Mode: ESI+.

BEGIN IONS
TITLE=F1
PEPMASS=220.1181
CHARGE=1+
128.0709 100 C6H10NO2+ (loss of C3H8O3)
170.0819 81 C8H12NO3+ (loss of CH6O2)
113.0604 65 C6H9O2+ (loss of C3H9NO3)
111.0440 49 C6H7O2+ (loss of C3H11NO3)
196.9390 29
86.0606 23 C4H8NO+ (loss of C5H10O4)
126.0552 20 C6H8NO2+ (loss of C3H10O3)
110.0602 19 C6H8NO+ (loss of C3H10O4)
85.0652 19 C5H9O+ (loss of C4H9NO4)
202.1226 19
146.0956 18
84.0447 17 C4H6NO+ (loss of C5H12O4)
174.0900 16
100.0760 15 C5H10NO+ (loss of C4H8O4)
202.0865 15
174.1263 14
132.1017 14 C6H14NO2+ (loss of C3H4O3)
114.0548 13 C5H8NO2+ (loss of C4H10O3)
156.0654 13 C7H10NO3+ (loss of C2H8O2)
71.0495 13 C4H7O+ (loss of C5H11NO4)
83.0493 12 C5H7O+ (loss of C4H11NO4)
68.0752 11
END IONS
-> Likely formula C9H17NO5 ([M+H]+, ion C9H18NO5+). Class: Organooxygen compounds. RT = 74 s

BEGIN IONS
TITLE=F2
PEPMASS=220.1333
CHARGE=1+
220.1329 100 precursor
113.0601 11 C6H9O2+ (loss of C7H9N)
128.0705 8 C6H10NO2+ (loss of C7H8)
170.0814 4
85.0651 4 C5H9O+ (loss of C8H9NO)
88.0761 4 C4H10NO+ (loss of C9H8O)
196.9401 3
111.0442 3 C6H7O2+ (loss of C7H11N)
71.0495 3 C4H7O+ (loss of C9H11NO)
126.0552 3 C6H8NO2+ (loss of C7H10)
188.0907 3
174.0907 3
146.0966 3 C10H12N+ (loss of C3H6O2)
174.1279 2 C12H16N+ (loss of CH2O2)
202.0869 2
84.0450 2 C4H6NO+ (loss of C9H12O)
83.0496 2 C5H7O+ (loss of C8H11NO)
61.9616 2
END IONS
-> Composition C13H18NO2+; not identified further. RT = 75 s

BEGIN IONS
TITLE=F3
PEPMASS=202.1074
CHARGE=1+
84.0449 100 C4H6NO+ (loss of C5H10O3)
75.0447 99 C3H7O2+ (loss of C6H9NO2)
99.0445 26 C5H7O2+ (loss of C4H9NO2)
126.0551 21 C6H8NO2+ (loss of C3H8O2)
202.1068 20 precursor
85.0289 16 C4H5O2+ (loss of C5H11NO2)
142.0861 14 C7H12NO2+ (loss of C2H4O2)
97.0652 13 C6H9O+ (loss of C3H7NO3)
98.0605 13 C5H8NO+ (loss of C4H8O3)
111.0081 12 C5H3O3+ (loss of C4H13NO)
143.0340 10 C6H7O4+ (loss of C3H9N)
125.0599 9 C7H9O2+ (loss of C2H7NO2)
60.0450 9 C2H6NO+ (loss of C7H10O3)
83.0497 7 C5H7O+ (loss of C4H9NO3)
124.0760 6 C7H10NO+ (loss of C2H6O3)
100.0758 6 C5H10NO+ (loss of C4H6O3)
128.0706 6 C6H10NO2+ (loss of C3H6O2)
110.0601 6 C6H8NO+ (loss of C3H8O3)
111.0441 6 C6H7O2+ (loss of C3H9NO2)
86.0604 5 C4H8NO+ (loss of C5H8O3)
140.0705 5 C7H10NO2+ (loss of C2H6O2)
119.0705 5 C5H11O3+ (loss of C4H5NO)
184.0966 5 C9H14NO3+ (loss of H2O)
82.0657 4 C5H8N+ (loss of C4H8O4)
101.0601 4 C5H9O2+ (loss of C4H7NO2)
142.0493 4 C6H8NO3+ (loss of C3H8O)
96.0446 4 C5H6NO+ (loss of C4H10O3)
71.0495 4
143.0703 4
59.0498 4
70.0658 3
85.0652 3
57.0341 3
83.0129 3
69.0702 3
156.1383 3
END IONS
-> Composition C9H16NO4+; not identified further. RT = 77 s

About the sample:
Source given for the study: environmental samples
Mass spectrometer: Q Exactive HF
Preparation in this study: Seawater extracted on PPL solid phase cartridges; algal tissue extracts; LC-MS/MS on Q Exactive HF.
Extract: PPL solid phase extraction
Water position: Benthos
Material: seawater dissolved organic matter
Setting: kelp forest site 2
Dataset: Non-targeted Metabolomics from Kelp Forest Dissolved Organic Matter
